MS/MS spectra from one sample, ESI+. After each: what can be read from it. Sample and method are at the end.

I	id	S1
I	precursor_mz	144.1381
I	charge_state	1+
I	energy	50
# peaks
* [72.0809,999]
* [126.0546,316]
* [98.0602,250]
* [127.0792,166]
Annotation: Ion formula C8H18NO+; adduct and structure open. Estimated probability 1.00. tR 680 s.
Assigned peaks: 72.0809 C4H10N+ (loss of C4H8O)

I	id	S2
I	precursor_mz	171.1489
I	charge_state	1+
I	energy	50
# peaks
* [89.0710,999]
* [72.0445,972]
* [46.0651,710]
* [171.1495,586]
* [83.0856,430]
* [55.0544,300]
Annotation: Ion formula C9H19N2O+; adduct and structure open. Estimated probability 1.00. tR 676 s.
Assigned peaks: 46.0651 C2H8N+ | 55.0544 C4H7+ | 72.0445 C3H6NO+ (loss of C6H13N) | 83.0856 C6H11+ (loss of C3H8N2O) | 89.0710 C3H9N2O+ (loss of C6H10) | 171.1495 C9H19N2O+ precursor

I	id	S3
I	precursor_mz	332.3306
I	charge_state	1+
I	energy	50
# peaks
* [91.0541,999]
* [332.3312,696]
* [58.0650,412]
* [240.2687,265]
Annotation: Ion formula C23H42N+; adduct and structure open. Estimated probability 1.00. tR 677 s.
Assigned peaks: 58.0650 C3H8N+ | 91.0541 C7H7+ | 240.2687 C16H34N+ (loss of C7H8) | 332.3312 C23H42N+ precursor

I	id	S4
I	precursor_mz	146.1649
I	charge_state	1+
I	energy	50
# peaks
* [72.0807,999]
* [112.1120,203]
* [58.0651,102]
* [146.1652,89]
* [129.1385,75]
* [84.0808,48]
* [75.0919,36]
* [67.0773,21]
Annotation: Putatively spermidine (C7H19N3, [M+H]+): NCCCCNCCCN. tR 683 s.
Assigned peaks: 58.0651 C3H8N+ (loss of C4H12N2) | 72.0807 C4H10N+ (*CCCCN) | 75.0919 C3H11N2+ (loss of C4H9N) | 129.1385 C7H17N2+ (loss of NH3) | 146.1652 C7H20N3+ precursor

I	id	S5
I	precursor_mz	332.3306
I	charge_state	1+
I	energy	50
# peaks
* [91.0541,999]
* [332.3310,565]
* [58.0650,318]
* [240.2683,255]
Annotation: [M]+ of C23H42N: Benzyl-dimethyl-tetradecylammonium, CCCCCCCCCCCCCC[N+](C)(C)Cc1ccccc1, or an isomer much like it. Estimated probability 0.97. tR 681 s.
Ranked candidates for C23H42N [M]+: 97% Benzyl-dimethyl-tetradecylammonium, CCCCCCCCCCCCCC[N+](C)(C)Cc1ccccc1 | 3% none of these
Assigned peaks: 58.0650 C3H8N+ | 91.0541 C7H7+ | 240.2683 C16H34N+ (loss of C7H8) | 332.3310 C23H42N+ precursor

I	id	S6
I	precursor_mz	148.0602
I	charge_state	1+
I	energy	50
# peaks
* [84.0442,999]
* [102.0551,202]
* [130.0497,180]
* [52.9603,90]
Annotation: C5H9NO4, seen as [M+H]+; assigned to glutamic acid, NC(CCC(=O)O)C(=O)O. Estimated probability 0.93. tR 680 s.
Ranked candidates for C5H9NO4 [M+H]+: 93% glutamic acid, NC(CCC(=O)O)C(=O)O | 7% none of these
Assigned peaks: 84.0442 C4H6NO+ (loss of CH2O2 + H2O) | 102.0551 C4H8NO2+ (loss of CH2O2) | 130.0497 C5H8NO3+ (loss of H2O)

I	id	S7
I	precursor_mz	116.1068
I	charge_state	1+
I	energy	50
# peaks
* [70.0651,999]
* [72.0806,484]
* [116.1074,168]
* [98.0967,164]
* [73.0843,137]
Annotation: Ion formula C6H14NO+; adduct and structure open. Estimated probability 1.00. tR 680 s.
Assigned peaks: 70.0651 C4H8N+ (loss of C2H6O) | 72.0806 C4H10N+ (loss of C2H4O) | 98.0967 C6H12N+ (loss of H2O) | 116.1074 C6H14NO+ precursor

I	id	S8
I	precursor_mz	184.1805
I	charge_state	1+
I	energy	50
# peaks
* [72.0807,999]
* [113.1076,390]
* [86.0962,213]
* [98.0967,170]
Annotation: Ion formula C10H22N3+; adduct and structure open. Estimated probability 1.00. tR 676 s.
Assigned peaks: 72.0807 C4H10N+ | 86.0962 C5H12N+ (loss of C5H10N2) | 98.0967 C6H12N+ (loss of C4H10N2) | 113.1076 C6H13N2+ (loss of C4H9N)

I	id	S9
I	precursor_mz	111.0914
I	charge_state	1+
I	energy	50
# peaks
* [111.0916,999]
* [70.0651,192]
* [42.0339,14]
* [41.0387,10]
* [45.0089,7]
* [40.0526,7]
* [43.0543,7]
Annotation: Ion formula C6H11N2+; adduct and structure open. Estimated probability 0.97. tR 678 s.
Assigned peaks: 41.0387 C3H5+ (loss of C3H6N2) | 42.0339 C2H4N+ (loss of C4H7N) | 70.0651 C4H8N+ (loss of C2H3N) | 111.0916 C6H11N2+ precursor

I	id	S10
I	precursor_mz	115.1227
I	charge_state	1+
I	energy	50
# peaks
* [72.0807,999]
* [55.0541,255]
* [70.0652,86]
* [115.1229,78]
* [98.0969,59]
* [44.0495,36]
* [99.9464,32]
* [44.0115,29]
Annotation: Likely formula C6H14N2 ([M+H]+, ion C6H15N2+). Estimated probability 0.74. tR 684 s.
Ranked candidates for C6H14N2 [M+H]+: 5% 2,4,5-trimethylimidazolidine, CC1NC(C)C(C)N1 | 4% 2-methyl-1,3-diazepane, CC1NCCCCN1 | 4% N'-ethenylbutane-1,4-diamine, C=CNCCCCN | 3% 2-(aziridin-1-yl)-2-methylpropan-1-amine, CC(C)(CN)N1CC1 | 84% none of these
Assigned peaks: 55.0541 C4H7+ (loss of C2H8N2) | 70.0652 C4H8N+ (loss of C2H7N) | 72.0807 C4H10N+ (loss of C2H5N) | 98.0969 C6H12N+ (loss of NH3) | 115.1229 C6H15N2+ precursor

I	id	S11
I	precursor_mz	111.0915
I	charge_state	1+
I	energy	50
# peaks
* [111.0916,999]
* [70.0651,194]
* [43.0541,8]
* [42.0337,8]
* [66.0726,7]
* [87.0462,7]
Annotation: Ion formula C6H11N2+; adduct and structure open. Estimated probability 0.99. tR 682 s.
Assigned peaks: 42.0337 C2H4N+ (loss of C4H7N) | 43.0541 C3H7+ (loss of C3H4N2) | 70.0651 C4H8N+ (loss of C2H3N) | 111.0916 C6H11N2+ precursor

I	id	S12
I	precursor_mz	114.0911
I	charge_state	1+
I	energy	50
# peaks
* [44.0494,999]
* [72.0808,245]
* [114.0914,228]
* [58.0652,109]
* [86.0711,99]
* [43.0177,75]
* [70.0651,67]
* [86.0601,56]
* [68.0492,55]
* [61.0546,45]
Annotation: Ion formula C6H12NO+; adduct and structure open. Estimated probability 0.97. tR 682 s.
Assigned peaks: 43.0177 C2H3O+ (loss of C4H9N) | 44.0494 C2H6N+ (loss of C4H6O) | 58.0652 C3H8N+ (loss of C3H4O) | 68.0492 C4H6N+ (loss of C2H6O) | 70.0651 C4H8N+ (loss of C2H4O) | 72.0808 C4H10N+ (loss of C2H2O) | 86.0601 C4H8NO+ (loss of C2H4) | 114.0914 C6H12NO+ precursor

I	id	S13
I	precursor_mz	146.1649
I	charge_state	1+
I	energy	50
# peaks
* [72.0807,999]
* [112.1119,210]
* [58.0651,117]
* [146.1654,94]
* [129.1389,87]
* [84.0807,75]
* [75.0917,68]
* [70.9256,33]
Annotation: [M+H]+, C7H19N3, N(CCCN)CCCCN, spermidine [level 2]. tR 679 s.
Assigned peaks: 58.0651 C3H8N+ (loss of C4H12N2) | 72.0807 C4H10N+ (*CCCCN) | 75.0917 C3H11N2+ (loss of C4H9N) | 129.1389 C7H17N2+ (loss of NH3) | 146.1654 C7H20N3+ precursor

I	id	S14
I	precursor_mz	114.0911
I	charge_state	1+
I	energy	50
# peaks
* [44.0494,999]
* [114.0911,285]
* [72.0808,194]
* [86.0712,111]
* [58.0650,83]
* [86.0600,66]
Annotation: Ion formula C6H12NO+; adduct and structure open. Estimated probability 0.97. tR 677 s.
Assigned peaks: 44.0494 C2H6N+ (loss of C4H6O) | 58.0650 C3H8N+ (loss of C3H4O) | 72.0808 C4H10N+ (loss of C2H2O) | 86.0600 C4H8NO+ (loss of C2H4) | 114.0911 C6H12NO+ precursor

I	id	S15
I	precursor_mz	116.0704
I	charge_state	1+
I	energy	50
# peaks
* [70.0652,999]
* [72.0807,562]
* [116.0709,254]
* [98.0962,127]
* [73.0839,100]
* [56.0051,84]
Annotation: C5H9NO2, seen as [M+H]+; assigned to Proline, O=C(O)C1CCCN1. Class: Carboxylic acids and derivatives. Estimated probability 0.93. tR 677 s.
Ranked candidates for C5H9NO2 [M+H]+: 93% Proline, O=C(O)C1CCCN1 | 7% none of these
Assigned peaks: 70.0652 C4H8N+ pyrrolinium (proline/pyrrolidine immonium) | 72.0807 C4H10N+ (loss of CO2) | 116.0709 C5H10NO2+ precursor

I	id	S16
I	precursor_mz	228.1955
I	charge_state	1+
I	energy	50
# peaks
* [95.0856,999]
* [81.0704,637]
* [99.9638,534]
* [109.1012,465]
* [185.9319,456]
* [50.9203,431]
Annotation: Ion formula C13H26NO2+; adduct and structure open. Estimated probability 1.00. tR 674 s.
Assigned peaks: 81.0704 C6H9+ | 95.0856 C7H11+ | 109.1012 C8H13+

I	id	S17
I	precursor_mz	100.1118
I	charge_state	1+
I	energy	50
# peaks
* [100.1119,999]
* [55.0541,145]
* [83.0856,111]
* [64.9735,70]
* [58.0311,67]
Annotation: Ion formula C6H14N+; adduct and structure open. Estimated probability 1.00. tR 681 s.
Assigned peaks: 55.0541 C4H7+ (loss of C2H7N) | 83.0856 C6H11+ (loss of NH3) | 100.1119 C6H14N+ precursor

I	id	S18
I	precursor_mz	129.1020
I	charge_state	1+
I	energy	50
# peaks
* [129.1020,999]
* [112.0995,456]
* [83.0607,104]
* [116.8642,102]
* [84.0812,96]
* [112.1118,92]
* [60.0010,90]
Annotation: Ion formula C6H13N2O+; adduct and structure open. Estimated probability 1.00. tR 677 s.
Ranked candidates for C6H12N2O [M+H]+: 22% 1-oxido-4-aza-1-azoniabicyclo[2.2.2]octane, [O-][N+]12CCN(CC1)CC2 | 4% 6-hydroxy-1,6-diazabicyclo[3.2.1]octane, ON1CN2CCCC1C2 | 74% none of these
Assigned peaks: 83.0607 C4H7N2+ (loss of C2H6O) | 84.0812 C5H10N+ (loss of CH3NO) | 129.1020 C6H13N2O+ precursor

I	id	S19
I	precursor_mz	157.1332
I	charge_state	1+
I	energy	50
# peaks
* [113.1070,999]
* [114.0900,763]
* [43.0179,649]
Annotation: Ion formula C8H17N2O+; adduct and structure open. Estimated probability 0.95. tR 676 s.
Assigned peaks: 43.0179 C2H3O+ | 113.1070 C6H13N2+ (loss of C2H4O)

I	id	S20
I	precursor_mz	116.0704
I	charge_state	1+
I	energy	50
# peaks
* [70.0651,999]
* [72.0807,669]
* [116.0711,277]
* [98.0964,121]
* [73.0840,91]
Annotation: C5H9NO2, seen as [M+H]+; assigned to Proline, O=C(O)C1CCCN1. Estimated probability 0.94. tR 682 s.
Ranked candidates for C5H9NO2 [M+H]+: 94% Proline, O=C(O)C1CCCN1 | 6% none of these
Assigned peaks: 70.0651 C4H8N+ pyrrolinium (proline/pyrrolidine immonium) | 72.0807 C4H10N+ (loss of CO2) | 116.0711 C5H10NO2+ precursor

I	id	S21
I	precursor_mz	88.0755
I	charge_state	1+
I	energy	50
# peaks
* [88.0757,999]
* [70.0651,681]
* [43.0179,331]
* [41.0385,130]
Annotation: Likely formula C4H9NO ([M+H]+, ion C4H10NO+). Estimated probability 0.97. tR 679 s.
Ranked candidates for C4H9NO [M+H]+: 21% 2-(1-Aziridinyl)ethanol, OCCN1CC1 | 5% Dimethylacetamide, CC(=O)N(C)C | 5% pyrrolidin-3-ol, OC1CCNC1 | 3% 2-methylazetidin-2-ol, CC1(O)CCN1 | 66% none of these
Assigned peaks: 41.0385 C3H5+ (loss of CH5NO) | 43.0179 C2H3O+ (loss of C2H7N) | 70.0651 C4H8N+ (loss of H2O) | 88.0757 C4H10NO+ precursor

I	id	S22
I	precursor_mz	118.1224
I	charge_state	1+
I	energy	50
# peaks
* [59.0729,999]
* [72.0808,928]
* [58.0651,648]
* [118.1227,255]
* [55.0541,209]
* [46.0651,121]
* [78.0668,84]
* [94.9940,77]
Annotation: Ion formula C6H16NO+; adduct and structure open. Estimated probability 1.00. tR 684 s.
Ranked candidates for C6H16NO [M]+: 10% 2-methylcholine, CC(O)C[N+](C)(C)C | 90% none of these
Assigned peaks: 46.0651 C2H8N+ (loss of C4H8O) | 55.0541 C4H7+ (loss of C2H9NO) | 58.0651 C3H8N+ (loss of C3H8O) | 72.0808 C4H10N+ (loss of C2H6O) | 118.1227 C6H16NO+ precursor

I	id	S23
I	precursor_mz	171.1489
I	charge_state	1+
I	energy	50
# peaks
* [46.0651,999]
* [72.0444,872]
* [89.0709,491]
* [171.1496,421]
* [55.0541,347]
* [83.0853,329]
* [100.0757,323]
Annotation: Ion formula C9H19N2O+; adduct and structure open. Estimated probability 1.00. tR 680 s.
Assigned peaks: 46.0651 C2H8N+ | 55.0541 C4H7+ | 72.0444 C3H6NO+ (loss of C6H13N) | 83.0853 C6H11+ (loss of C3H8N2O) | 89.0709 C3H9N2O+ (loss of C6H10) | 100.0757 C5H10NO+ (loss of C4H9N) | 171.1496 C9H19N2O+ precursor

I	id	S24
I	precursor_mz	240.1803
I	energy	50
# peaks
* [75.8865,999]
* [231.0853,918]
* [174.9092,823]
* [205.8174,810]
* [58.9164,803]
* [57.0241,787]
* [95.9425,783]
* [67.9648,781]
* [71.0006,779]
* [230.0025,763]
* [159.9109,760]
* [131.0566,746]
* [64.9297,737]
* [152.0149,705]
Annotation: Unknown. tR 674 s.

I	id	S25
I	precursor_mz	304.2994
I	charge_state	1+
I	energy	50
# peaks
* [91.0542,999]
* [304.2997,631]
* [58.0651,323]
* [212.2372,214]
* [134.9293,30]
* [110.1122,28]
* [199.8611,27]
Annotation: [M]+ of C21H38N: Benzododecinium, CCCCCCCCCCCC[N+](C)(C)Cc1ccccc1, or an isomer much like it. Estimated probability 0.97. tR 684 s.
Ranked candidates for C21H38N [M]+: 97% Benzododecinium, CCCCCCCCCCCC[N+](C)(C)Cc1ccccc1 | 3% none of these
Assigned peaks: 58.0651 C3H8N+ | 91.0542 C7H7+ | 212.2372 C14H30N+ (loss of C7H8) | 304.2997 C21H38N+ precursor

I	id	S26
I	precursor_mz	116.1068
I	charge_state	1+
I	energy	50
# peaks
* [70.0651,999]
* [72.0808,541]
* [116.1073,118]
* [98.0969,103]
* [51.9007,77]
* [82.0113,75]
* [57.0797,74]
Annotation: Ion formula C6H14NO+; adduct and structure open. Estimated probability 1.00. tR 674 s.
Assigned peaks: 70.0651 C4H8N+ (loss of C2H6O) | 72.0808 C4H10N+ (loss of C2H4O) | 98.0969 C6H12N+ (loss of H2O) | 116.1073 C6H14NO+ precursor

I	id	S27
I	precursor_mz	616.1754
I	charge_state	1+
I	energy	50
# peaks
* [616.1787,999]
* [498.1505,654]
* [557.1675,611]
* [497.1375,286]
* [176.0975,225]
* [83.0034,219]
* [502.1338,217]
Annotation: Not annotated. tR 678 s.

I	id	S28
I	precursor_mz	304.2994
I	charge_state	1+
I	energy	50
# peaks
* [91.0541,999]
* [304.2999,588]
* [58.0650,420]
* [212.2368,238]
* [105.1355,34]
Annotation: [M]+ of C21H38N: Benzododecinium, CCCCCCCCCCCC[N+](C)(C)Cc1ccccc1, or an isomer much like it. Estimated probability 0.97. tR 675 s.
Ranked candidates for C21H38N [M]+: 97% Benzododecinium, CCCCCCCCCCCC[N+](C)(C)Cc1ccccc1 | 3% none of these
Assigned peaks: 58.0650 C3H8N+ | 91.0541 C7H7+ | 212.2368 C14H30N+ (loss of C7H8) | 304.2999 C21H38N+ precursor

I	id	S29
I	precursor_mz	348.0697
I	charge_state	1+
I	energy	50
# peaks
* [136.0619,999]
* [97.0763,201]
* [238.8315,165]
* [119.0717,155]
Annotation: Ion formula C10H15N5O7P+; adduct and structure open. Estimated probability 0.97. tR 675 s.
Ranked candidates for C10H14N5O7P [M+H]+: 30% 2'-Adenylic acid, Nc1ncnc2c1ncn2C1OC(CO)C(O)C1OP(=O)(O)O | 70% none of these
Assigned peaks: 97.0763 C5H9N2+ | 136.0619 C5H6N5+

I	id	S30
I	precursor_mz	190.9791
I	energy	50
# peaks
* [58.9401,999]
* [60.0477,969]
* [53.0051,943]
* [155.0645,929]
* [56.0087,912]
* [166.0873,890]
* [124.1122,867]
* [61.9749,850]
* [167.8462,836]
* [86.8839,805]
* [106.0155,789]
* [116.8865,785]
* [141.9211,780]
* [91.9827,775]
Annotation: No confident match or formula. tR 684 s.

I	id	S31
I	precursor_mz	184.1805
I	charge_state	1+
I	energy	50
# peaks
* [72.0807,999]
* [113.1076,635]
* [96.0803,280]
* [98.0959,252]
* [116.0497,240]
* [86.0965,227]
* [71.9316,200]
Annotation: Likely formula C10H21N3 ([M+H]+, ion C10H22N3+). Estimated probability 0.89. tR 685 s.
Ranked candidates for C10H21N3 [M+H]+: 18% N'-(3,4,5,6-tetrahydro-2H-azepin-7-yl)butane-1,4-diamine, NCCCCNC1=NCCCCC1 | 82% none of these
Assigned peaks: 72.0807 C4H10N+ | 86.0965 C5H12N+ (loss of C5H10N2) | 96.0803 C6H10N+ (loss of C4H12N2) | 98.0959 C6H12N+ (loss of C4H10N2) | 113.1076 C6H13N2+ (loss of C4H9N)

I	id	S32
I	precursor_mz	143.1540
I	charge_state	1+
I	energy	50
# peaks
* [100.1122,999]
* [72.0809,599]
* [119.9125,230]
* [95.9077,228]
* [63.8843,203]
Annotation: Ion formula C8H19N2+; adduct and structure open. Estimated probability 0.99. tR 678 s.
Assigned peaks: 72.0809 C4H10N+ (loss of C4H9N) | 100.1122 C6H14N+ (loss of C2H5N)

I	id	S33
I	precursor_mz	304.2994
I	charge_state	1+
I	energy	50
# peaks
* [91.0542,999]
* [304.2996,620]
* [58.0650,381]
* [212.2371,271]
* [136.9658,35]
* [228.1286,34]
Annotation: Ion formula C21H38N+; adduct and structure open. Estimated probability 1.00. tR 680 s.
Assigned peaks: 58.0650 C3H8N+ | 91.0542 C7H7+ | 212.2371 C14H30N+ (loss of C7H8) | 304.2996 C21H38N+ precursor

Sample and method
Instrument: Thermo Orbitrap Exploris 240
This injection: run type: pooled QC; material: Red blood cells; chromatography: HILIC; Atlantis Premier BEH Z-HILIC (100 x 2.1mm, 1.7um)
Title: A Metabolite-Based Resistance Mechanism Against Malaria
